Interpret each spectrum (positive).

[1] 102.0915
msms = {53.0392: (24, "C4H5+ loss of CH7NO"), 55.0550: (6, "C4H7+ loss of CH5NO"), 56.9653: 9, 57.0704: (12, "C4H9+ loss of CH3NO"), 58.0656: (9, "C3H8N+ loss of C2H4O"), 60.0450: (17, "C2H6NO+ loss of C3H6"), 70.0656: (100, "C4H8N+ loss of CH4O"), 74.0606: (5, "C3H8NO+ loss of C2H4"), 74.0933: 3, 74.0967: (16, "C4H12N+ loss of CO"), 84.0446: 3, 84.9601: 7, 85.0649: (25, "C5H9O+ loss of NH3"), 87.0681: 4, 88.0235: 4, 102.0916: (57, "C5H12NO+ (precursor)")}
Annotation: The ion is C5H12NO+. (p = 1.00). tR 75 s.

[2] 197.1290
msms = {70.0655: (35, "C4H8N+"), 84.0809: (17, "C5H10N+"), 94.0650: (15, "C6H8N+"), 108.0446: (39, "C6H6NO+ loss of C4H11NO"), 112.0761: (9, "C6H10NO+ loss of C4H7NO"), 124.0757: (15, "C7H10NO+ loss of C3H7NO"), 127.0871: (14, "C6H11N2O+ loss of C4H6O"), 136.0761: (9, "C8H10NO+ loss of C2H7NO"), 137.0713: (9, "C7H9N2O+ loss of C3H8O"), 137.1077: (8, "C8H13N2+ loss of C2H4O2"), 138.0918: (48, "C8H12NO+ loss of C2H5NO"), 151.0862: (32, "C8H11N2O+ loss of C2H6O"), 151.1234: (11, "C9H15N2+ loss of CH2O2"), 152.0707: (32, "C8H10NO2+ loss of C2H7N"), 152.1072: (14, "C9H14NO+ loss of CH3NO"), 153.1027: (12, "C8H13N2O+ loss of C2H4O"), 155.1182: (18, "C8H15N2O+ loss of C2H2O"), 166.0865: (12, "C9H12NO2+ loss of CH5N"), 179.0817: 33, 179.1182: (39, "C10H15N2O+ loss of H2O"), 180.1012: 30, 197.1280: (100, "C10H17N2O2+ (precursor)")}
Annotation: The ion is C10H17N2O2+. Possibly formed in the source. (p = 0.99). tR 75 s.

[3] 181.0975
msms = {70.0655: (25, "C4H8N+"), 84.0445: (5, "C4H6NO+ loss of C5H7NO"), 105.0339: (8, "C7H5O+ loss of C2H8N2O"), 108.0810: (6, "C7H10N+ loss of C2H3NO2"), 111.0919: (38, "C6H11N2+ loss of C3H2O2"), 111.9683: 7, 122.0605: (5, "C7H8NO+ loss of C2H5NO"), 122.0965: (5, "C8H12N+ loss of CHNO2"), 123.0439: (5, "C7H7O2+ loss of C2H6N2"), 135.0557: (7, "C7H7N2O+ loss of C2H6O"), 135.0919: (26, "C8H11N2+ loss of CH2O2"), 136.0762: (35, "C8H10NO+ loss of CH3NO"), 138.0921: (4, "C8H12NO+ loss of HNCO"), 139.0867: (7, "C7H11N2O+ loss of C2H2O"), 150.1026: 5, 153.1025: (42, "C8H13N2O+ loss of CO"), 153.1390: 10, 163.0870: (33, "C9H11N2O+ loss of H2O"), 163.1233: 5, 164.0709: (27, "C9H10NO2+ loss of NH3"), 164.1068: 17, 181.0976: (100, "C9H13N2O2+ (precursor)")}
Annotation: The ion is C9H13N2O2+. (p = 0.99). tR 75 s.

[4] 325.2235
msms = {70.0655: (40, "C4H8N+"), 72.0811: (10, "C4H10N+"), 127.0871: 3, 129.1026: (100, "C6H13N2O+"), 130.1066: 3, 169.1338: (47, "C9H17N2O+"), 170.1370: 6, 197.1288: (8, "C10H17N2O2+"), 213.1231: 2, 228.1708: (5, "C11H22N3O2+ loss of C5H7NO"), 238.1553: (9, "C12H20N3O2+ loss of C4H9NO"), 254.1501: 4}
Annotation: Ion C16H29N4O3+, likely [M+H]+ of C16H28N4O3; structure open. Class: Carboxylic acids and derivatives. (p = 0.96). tR 78 s.
Structure candidates for C16H28N4O3 [M+H]+, most likely first: CC(C)C(NC(=O)C1CCCN1)C(=O)NCC(=O)N1CCCC1 (in silico), p=0.15; not listed, p=0.85

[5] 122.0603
msms = {75.8722: 13, 79.0544: (44, "C6H7+ loss of HNCO"), 81.0576: 13, 81.0700: 16, 82.0654: 100, 95.0857: 20, 96.0449: (35, "C5H6NO+ loss of C2H2"), 96.0808: 30, 105.0533: 24, 108.0444: (74, "C6H6NO+ loss of CH2")}
Annotation: The ion is C7H8NO+. (p = 0.98). tR 78 s.

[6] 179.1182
msms = {70.0655: (59, "C4H8N+"), 84.0809: (12, "C5H10N+ loss of C5H5NO"), 94.0650: (15, "C6H8N+ loss of C4H7NO"), 105.0335: (24, "C7H5O+ loss of C3H10N2"), 110.0605: (10, "C6H8NO+ loss of C4H7N"), 111.0919: (100, "C6H11N2+ loss of C4H4O"), 111.9686: 14, 112.0951: 12, 122.0602: (27, "C7H8NO+ loss of C3H7N"), 123.0443: 13, 123.0805: (17, "C8H11O+ loss of C2H4N2"), 123.1000: 15, 135.0918: (29, "C8H11N2+ loss of C2H4O"), 136.0761: (76, "C8H10NO+ loss of C2H5N"), 138.0919: (10, "C8H12NO+ loss of C2H3N"), 138.1027: 19, 139.0872: (17, "C7H11N2O+ loss of C3H4"), 149.1076: (11, "C9H13N2+ loss of CH2O"), 153.1025: (80, "C8H13N2O+ loss of C2H2"), 163.0869: (51, "C9H11N2O+ loss of CH4"), 164.0705: 54, 164.1074: 15}
Annotation: The ion is C10H15N2O+. (p = 0.94). tR 80 s.

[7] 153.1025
msms = {57.0704: (1, "C4H9+ loss of C4H4N2O"), 67.0546: (1, "C5H7+ loss of C3H6N2O"), 70.0656: (1, "C4H8N+ loss of C4H5NO"), 72.0811: (2, "C4H10N+ loss of C4H3NO"), 80.0496: (3, "C5H6N+ loss of C3H7NO"), 84.0810: (16, "C5H10N+ loss of C3H3NO"), 85.0842: 1, 86.0965: (3, "C5H12N+ loss of C3HNO"), 95.0492: (2, "C6H7O+ loss of C2H6N2"), 108.0811: (3, "C7H10N+ loss of CH3NO"), 109.0653: (1, "C7H9O+ loss of CH4N2"), 109.0762: (1, "C6H9N2+ loss of C2H4O"), 111.0556: (2, "C5H7N2O+ loss of C3H6"), 112.0760: (2, "C6H10NO+ loss of C2H3N"), 122.0604: (1, "C7H8NO+ loss of CH5N"), 125.1076: (1, "C7H13N2+ loss of CO"), 126.0917: (2, "C7H12NO+ loss of HCN"), 136.0761: (3, "C8H10NO+ loss of NH3"), 136.1125: 8, 137.1161: 1, 138.0792: (5, "C7H10N2O+•"), 153.1025: (100, "C8H13N2O+ (precursor)")}
Annotation: Ion C8H13N2O+, likely [M+H]+ of C8H12N2O; structure open. (p = 0.94). tR 82 s.

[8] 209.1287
msms = {70.0655: (100, "C4H8N+"), 94.0290: (40, "C5H4NO+"), 100.0756: (32, "C5H10NO+"), 105.0337: (40, "C7H5O+"), 110.0605: (20, "C6H8NO+ loss of C5H9NO"), 113.0709: (44, "C5H9N2O+ loss of C6H8O"), 117.1023: (45, "C5H13N2O+ loss of C6H4O"), 134.0596: (20, "C8H8NO+ loss of C3H9NO"), 139.0873: (29, "C7H11N2O+ loss of C4H6O"), 146.0096: 19, 149.0603: (95, "C9H9O2+ loss of C2H8N2"), 149.0703: (24, "C8H9N2O+ loss of C3H8O"), 150.0925: (19, "C9H12NO+ loss of C2H5NO"), 164.1064: (23, "C10H14NO+ loss of CH3NO"), 165.1026: (87, "C9H13N2O+ loss of C2H4O"), 167.1185: (26, "C9H15N2O+ loss of C2H2O"), 191.0818: 56, 191.1185: (28, "C11H15N2O+ loss of H2O"), 192.0855: 24, 193.0983: (49, "C10H13N2O2+ loss of CH4"), 193.1342: 38, 209.1292: (66, "C11H17N2O2+ (precursor)")}
Annotation: The ion is C11H17N2O2+. (p = 0.93). tR 83 s.

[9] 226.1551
msms = {70.0655: (91, "C4H8N+"), 72.0812: (16, "C4H10N+"), 74.0968: (4, "C4H12N+"), 84.0808: 3, 86.0603: (24, "C4H8NO+"), 86.0968: (6, "C5H12N+"), 87.0443: (4, "C4H7O2+"), 97.0652: (4, "C6H9O+"), 100.0754: 4, 124.0761: (8, "C7H10NO+"), 127.0869: (100, "C6H11N2O+ loss of C5H9NO"), 139.0872: (4, "C7H11N2O+ loss of C4H9NO"), 155.0818: (26, "C7H11N2O2+ loss of C4H9N"), 169.1338: (46, "C9H17N2O+ loss of C2H3NO"), 176.1075: 4, 181.0979: (5, "C9H13N2O2+ loss of C2H7N"), 181.1336: (5, "C10H17N2O+ loss of CH3NO"), 182.1178: (5, "C10H16NO2+ loss of CH4N2"), 193.1334: 3, 209.1291: (14, "C11H17N2O2+ loss of NH3"), 222.1875: 4, 226.1551: (8, "C11H20N3O2+ (precursor)")}
Annotation: The ion is C11H20N3O2+. Class: Carboxylic acids and derivatives. (p = 1.00). tR 84 s.

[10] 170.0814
msms = {70.0655: (9, "C4H8N+"), 81.0703: (21, "C6H9+ loss of C2H3NO3"), 86.0603: (5, "C4H8NO+ loss of C4H4O2"), 95.0492: (12, "C6H7O+ loss of C2H5NO2"), 96.0807: 4, 107.0854: 4, 109.0650: (55, "C7H9O+ loss of CH3NO2"), 110.0606: (7, "C6H8NO+ loss of C2H4O2"), 110.0682: 6, 111.0446: (20, "C6H7O2+ loss of C2H5NO"), 111.0806: (8, "C7H11O+ loss of CHNO2"), 123.0806: 22, 124.0761: (100, "C7H10NO+ loss of CH2O2"), 125.0604: 4, 125.0965: 6, 126.0915: (6, "C7H12NO+ loss of CO2"), 137.0717: 6, 138.0551: 4, 138.1030: 10, 140.9571: 4, 152.0710: (32, "C8H10NO2+ loss of H2O"), 152.1070: 7}
Annotation: Ion C8H12NO3+, likely [M+H]+ of C8H11NO3; structure open. (p = 0.91). tR 84 s.

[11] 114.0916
msms = {55.0547: (5, "C4H7+ loss of C2H5NO"), 58.0292: (3, "C2H4NO+ loss of C4H8"), 67.0547: (2, "C5H7+ loss of CH5NO"), 68.0499: (2, "C4H6N+ loss of C2H6O"), 69.0703: (13, "C5H9+ loss of CH3NO"), 69.1024: 1, 70.0654: (3, "C4H8N+ loss of C2H4O"), 71.0859: (5, "C5H11+ loss of HNCO"), 72.0812: (11, "C4H10N+ loss of C2H2O"), 72.9375: 5, 83.0494: (14, "C5H7O+ loss of CH5N"), 86.0605: (2, "C4H8NO+ loss of C2H4"), 96.0808: (2, "C6H10N+ loss of H2O"), 97.0650: (7, "C6H9O+ loss of NH3"), 97.1015: 2, 109.9897: 2, 114.0916: (100, "C6H12NO+ (precursor)")}
Annotation: The ion is C6H12NO+. (p = 1.00). tR 84 s.

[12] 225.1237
msms = {70.0655: (49, "C4H8N+"), 72.0811: (23, "C4H10N+"), 84.0446: (50, "C4H6NO+"), 86.0966: (100, "C5H12N+"), 99.0555: (10, "C4H7N2O+"), 127.0506: (20, "C5H7N2O2+ loss of C6H10O"), 127.0869: (24, "C6H11N2O+ loss of C5H6O2"), 129.0661: (11, "C5H9N2O2+ loss of C6H8O"), 139.0870: (6, "C7H11N2O+ loss of C4H6O2"), 140.0708: (20, "C7H10NO2+ loss of C4H7NO"), 141.0659: (6, "C6H9N2O2+ loss of C5H8O"), 145.0611: (5, "C5H9N2O3+ loss of C6H8"), 150.0913: (4, "C9H12NO+ loss of C2H5NO2"), 155.0457: (5, "C6H7N2O3+ loss of C5H10"), 155.0821: (9, "C7H11N2O2+ loss of C4H6O"), 165.1026: (9, "C9H13N2O+ loss of C2H4O2"), 169.1337: (8, "C9H17N2O+ loss of C2O2"), 179.1183: (4, "C10H15N2O+ loss of CH2O2"), 193.0979: (9, "C10H13N2O2+ loss of CH4O"), 197.1288: (22, "C10H17N2O2+ loss of CO"), 207.1500: 7, 225.1241: (4, "C11H17N2O3+ (precursor)")}
Annotation: The ion is C11H17N2O3+. (p = 0.99). tR 88 s.

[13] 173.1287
msms = {70.0654: 2, 84.0811: (13, "C5H10N+ loss of C3H7NO2"), 86.0966: (100, "C5H12N+ loss of C3H5NO2"), 97.0648: 4, 113.0600: 2, 126.0918: (5, "C7H12NO+ loss of CH5NO"), 127.0757: 2, 128.1073: (78, "C7H14NO+ loss of CH3NO"), 131.1179: 2, 154.0865: 20, 156.1019: (6, "C8H14NO2+ loss of NH3"), 156.1384: 7}
Annotation: The ion is C8H17N2O2+. (p = 1.00). tR 92 s.
Structure candidates for C8H16N2O2 [M+H]+, most likely first: N-(5-formamidopentyl)acetamide, CC(=O)NCCCCCNC=O (in silico), p=0.11; 2-acetamido-4-methylpentanamide, CC(=O)NC(CC(C)C)C(N)=O, p=0.04; not listed, p=0.85

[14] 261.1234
msms = {68.0499: (11, "C4H6N+"), 70.0655: (20, "C4H8N+"), 86.0602: (59, "C4H8NO+"), 101.0599: (7, "C5H9O2+"), 109.0651: (4, "C7H9O+"), 109.1010: 3, 114.0552: (6, "C5H8NO2+"), 120.0811: (100, "C8H10N+"), 121.0847: 6, 123.0806: (4, "C8H11O+"), 131.0496: (9, "C9H7O+"), 167.0696: 4, 169.0862: (12, "C9H13O3+ loss of C5H4N2"), 170.0688: (13, "C7H10N2O3+•"), 170.0967: (10, "C12H12N+ loss of C2H5NO3"), 187.1234: (12, "C12H15N2+ loss of C2H2O3"), 197.1291: 10, 215.1180: (17, "C13H15N2O+ loss of CH2O2"), 233.1285: (18, "C13H17N2O2+ loss of CO"), 242.1179: 12, 243.1154: 6, 261.1232: (76, "C14H17N2O3+ (precursor)")}
Annotation: The ion is C14H17N2O3+. Class: Carboxylic acids and derivatives. (p = 1.00). tR 93 s.

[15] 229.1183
msms = {70.0655: (10, "C4H8N+"), 72.0811: (100, "C4H10N+"), 84.0446: (40, "C4H6NO+"), 84.0812: (5, "C5H10N+"), 86.0965: (15, "C5H12N+"), 109.0650: 3, 112.0757: 4, 113.0713: (4, "C5H9N2O+"), 116.0710: (8, "C5H10NO2+"), 118.0865: (42, "C5H12NO2+"), 123.0805: (4, "C8H11O+"), 128.1074: (6, "C7H14NO+"), 129.1026: (23, "C6H13N2O+"), 138.0911: (5, "C8H12NO+ loss of C2H5NO3"), 149.0602: 4, 155.1182: (6, "C8H15N2O+ loss of C2H2O3"), 169.0970: 4, 183.1132: (55, "C9H15N2O2+ loss of CH2O2"), 183.1495: 4, 184.0976: 3, 186.1235: 4, 211.1442: 6}
Annotation: The ion is C10H17N2O4+. Class: Carboxylic acids and derivatives. (p = 1.00). tR 93 s.
Structure candidates for C10H16N2O4 [M+H]+, most likely first: Pyroglutamylvaline, CC(C)C(NC(=O)C1CCC(=O)N1)C(=O)O, p=0.29; 3-(3,6-dioxo-5-propan-2-ylpiperazin-2-yl)propanoic acid, CC(C)C1NC(=O)C(CCC(=O)O)NC1=O, p=0.07; not listed, p=0.64

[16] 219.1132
msms = {70.0654: 2, 86.0966: 7, 91.0541: 3, 111.0554: (4, "C5H7N2O+"), 128.1072: 12, 129.1106: 2, 150.0921: 3, 156.1020: 6, 173.1083: 2, 174.1029: 3, 175.0865: 2, 189.1027: (100, "C11H13N2O+ loss of CH2O"), 190.1059: 5, 191.1186: 2, 201.1030: (5, "C12H13N2O+ loss of H2O"), 202.0980: 6, 203.1177: 2, 219.1114: (23, "C12H15N2O2+ (precursor)")}
Annotation: Ion C12H15N2O2+, likely [M+H]+ of C12H14N2O2; structure open. (p = 0.78). tR 94 s.

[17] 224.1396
msms = {70.0655: (100, "C4H8N+"), 72.0811: (32, "C4H10N+"), 84.0446: (16, "C4H6NO+"), 84.0810: (24, "C5H10N+"), 86.0967: (19, "C5H12N+"), 98.0604: (33, "C5H8NO+"), 100.0756: (16, "C5H10NO+"), 113.1077: (31, "C6H13N2+"), 125.0712: (19, "C6H9N2O+ loss of C5H9NO"), 126.0553: (16, "C6H8NO2+ loss of C5H10N2"), 127.0864: (35, "C6H11N2O+ loss of C5H7NO"), 151.0868: (23, "C8H11N2O+ loss of C3H7NO"), 153.1022: (15, "C8H13N2O+ loss of C3H5NO"), 155.9749: 18, 165.0551: 28, 165.1027: (55, "C9H13N2O+ loss of C2H5NO"), 179.1181: (27, "C10H15N2O+ loss of CH3NO"), 190.1232: 43, 206.1151: 35, 207.1136: (28, "C11H15N2O2+ loss of NH3"), 207.1493: 39, 224.1402: (52, "C11H18N3O2+ (precursor)")}
Annotation: The ion is C11H18N3O2+. (p = 0.97). tR 95 s.

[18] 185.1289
msms = {70.0655: (26, "C4H8N+"), 72.0811: (8, "C4H10N+"), 74.0968: (60, "C4H12N+"), 84.0446: (100, "C4H6NO+"), 84.0810: (9, "C5H10N+"), 84.9600: 14, 100.0757: (8, "C5H10NO+ loss of C4H7NO"), 105.0700: (13, "C8H9+ loss of CH8N2O2"), 109.0652: (16, "C7H9O+ loss of C2H8N2O"), 112.0758: (7, "C6H10NO+ loss of C3H7NO"), 114.9565: 8, 123.0806: (8, "C8H11O+ loss of CH6N2O"), 124.0758: (7, "C7H10NO+ loss of C2H7NO"), 126.0915: (8, "C7H12NO+ loss of C2H5NO"), 138.0919: (25, "C8H12NO+ loss of CH5NO"), 140.1072: (8, "C8H14NO+ loss of CH3NO"), 143.1183: (6, "C7H15N2O+ loss of C2H2O"), 143.9971: 7, 152.1181: 6, 166.0865: 27, 168.1020: (12, "C9H14NO2+ loss of NH3"), 185.1287: (43, "C9H17N2O2+ (precursor)")}
Annotation: The ion is C9H17N2O2+. (p = 0.98). tR 95 s.

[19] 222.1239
msms = {70.0655: (12, "C4H8N+"), 84.0808: (4, "C5H10N+"), 98.0602: (5, "C5H8NO+"), 101.0596: (3, "C5H9O2+"), 125.0713: (26, "C6H9N2O+ loss of C5H7NO"), 136.0763: (2, "C8H10NO+ loss of C3H6N2O"), 139.0872: (5, "C7H11N2O+ loss of C4H5NO"), 153.1029: (3, "C8H13N2O+ loss of C3H3NO"), 163.0874: (4, "C9H11N2O+ loss of C2H5NO"), 176.1079: 3, 177.1030: (7, "C10H13N2O+ loss of CH3NO"), 177.1392: 3, 178.1229: 3, 179.1179: (3, "C10H15N2O+ loss of HNCO"), 191.0820: (2, "C10H11N2O2+ loss of CH5N"), 194.1293: (2, "C10H16N3O+ loss of CO"), 204.1007: 2, 204.1385: 3, 205.0973: (13, "C11H13N2O2+ loss of NH3"), 205.1333: 8, 206.1189: 4, 222.1244: (100, "C11H16N3O2+ (precursor)")}
Annotation: Ion C11H16N3O2+, likely [M+H]+ of C11H15N3O2; structure open. (p = 0.87). tR 97 s.

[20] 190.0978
msms = {70.0655: (100, "C4H8N+"), 105.9626: 2, 108.0556: 3, 111.0803: 2, 118.0654: 3, 120.0811: (14, "C8H10N+ loss of C2H2N2O"), 123.0921: (8, "C7H11N2+ loss of C3HNO"), 139.0505: 6, 140.0348: 6, 146.0600: 2, 148.0866: 2, 149.0708: (5, "C8H9N2O+ loss of C2H3N"), 150.0789: 2, 155.0700: 4, 163.0868: 3, 172.0748: 3, 172.0876: 3, 172.1120: 4, 173.0709: 4, 173.1070: 3, 174.0555: 3, 190.0977: (78, "C10H12N3O+ (precursor)")}
Annotation: Tentative composition C10H12N3O+. (p = 0.55). tR 99 s.

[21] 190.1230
msms = {70.0655: (100, "C4H8N+"), 108.0563: 2, 112.0396: 2, 120.0808: (12, "C8H10N+ loss of C4H6O"), 123.0921: 10, 131.0609: 2, 132.0810: 3, 139.0505: 4, 140.0344: 6, 146.0604: 2, 147.0918: 2, 148.0869: 2, 149.0709: 4, 150.0797: 2, 163.0867: 5, 172.0753: 2, 172.1120: (6, "C12H14N+ loss of H2O"), 173.0708: 7, 173.1071: 3, 174.0558: 4, 190.1212: (11, "C12H16NO+ (precursor)")}
Annotation: The ion is C12H16NO+. (p = 0.92). tR 100 s.

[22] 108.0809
msms = {67.0545: (1, "C5H7+ loss of C2H3N"), 79.0545: (2, "C6H7+ loss of CH3N"), 80.0497: (10, "C5H6N+ loss of C2H4"), 81.0702: (2, "C6H9+ loss of HCN"), 91.0545: (3, "C7H7+ loss of NH3"), 92.0494: 1, 93.0574: (32, "C6H7N+•"), 108.0809: (100, "C7H10N+ (precursor)")}
Annotation: The ion is C7H10N+. (p = 1.00). tR 103 s.

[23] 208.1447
msms = {70.0655: (100, "C4H8N+"), 83.0606: (5, "C4H7N2+"), 84.0811: (12, "C5H10N+"), 109.0761: (6, "C6H9N2+ loss of C5H9NO"), 112.1125: (10, "C7H14N+ loss of C4H4N2O"), 120.0812: 3, 132.0813: (8, "C9H10N+ loss of C2H8N2O"), 137.1077: (5, "C8H13N2+ loss of C3H5NO"), 148.1128: 3, 149.1081: 3, 150.0924: (4, "C9H12NO+ loss of C2H6N2"), 162.0912: (5, "C10H12NO+ loss of CH6N2"), 163.0866: (9, "C9H11N2O+ loss of C2H7N"), 163.1231: 3, 165.1019: 3, 180.1498: 4, 181.1701: 13, 190.0859: 4, 190.1226: 25, 191.0821: 8, 191.1194: 7, 208.1470: (49, "C11H18N3O+ (precursor)")}
Annotation: The ion is C11H18N3O+. (p = 0.93). tR 103 s.

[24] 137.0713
msms = {58.0293: (13, "C2H4NO+ loss of C5H5N"), 67.0544: (11, "C5H7+ loss of C2H2N2O"), 69.0451: (100, "C3H5N2+ loss of C4H4O"), 70.9420: 12, 79.0544: (15, "C6H7+ loss of CH2N2O"), 82.0654: (92, "C5H8N+ loss of C2HNO"), 83.0491: (10, "C5H7O+ loss of C2H2N2"), 84.0810: 9, 93.0698: 12, 94.0291: (11, "C5H4NO+ loss of C2H5N"), 94.0651: (15, "C6H8N+ loss of HNCO"), 95.0491: (9, "C6H7O+ loss of CH2N2"), 96.0807: 9, 97.0652: (28, "C6H9O+ loss of CN2"), 108.0448: (29, "C6H6NO+ loss of CH3N"), 110.0601: (18, "C6H8NO+ loss of HCN"), 110.0964: 15, 111.0634: 23, 111.0807: 15, 111.0915: 15, 111.9682: 24, 124.0635: 8}
Annotation: The ion is C7H9N2O+. (p = 0.93). tR 103 s.

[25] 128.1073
msms = {55.0548: (11, "C4H7+ loss of C3H7NO"), 58.0293: (12, "C2H4NO+ loss of C5H10"), 58.0657: (17, "C3H8N+ loss of C4H6O"), 68.9825: 18, 69.0705: (11, "C5H9+ loss of C2H5NO"), 70.0651: (9, "C4H8N+ loss of C3H6O"), 72.0447: (61, "C3H6NO+ loss of C4H8"), 72.0811: (78, "C4H10N+ loss of C3H4O"), 81.0705: (13, "C6H9+ loss of CH5NO"), 82.0141: 25, 82.0653: (16, "C5H8N+ loss of C2H6O"), 83.0496: (9, "C5H7O+ loss of C2H7N"), 84.0810: (15, "C5H10N+ loss of C2H4O"), 85.0399: 16, 86.0966: (13, "C5H12N+ loss of C2H2O"), 86.9557: 11, 86.9929: 31, 100.0245: 45, 105.0034: 23, 110.0090: 21, 118.0349: 9, 128.1073: (100, "C7H14NO+ (precursor)")}
Annotation: The ion is C7H14NO+. (p = 0.97). tR 104 s.

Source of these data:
Organism: Homo sapiens
Instrument: Q Exactive
Preparation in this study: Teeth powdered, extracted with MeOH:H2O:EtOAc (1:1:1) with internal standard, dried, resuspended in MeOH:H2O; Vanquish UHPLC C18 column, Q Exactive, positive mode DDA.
Treatment: hydrogen peroxide bleaching
Material: tooth crown (enamel and dentin)
Method: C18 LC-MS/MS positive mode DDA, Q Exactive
Data set: phase 3 300 human teeth samples
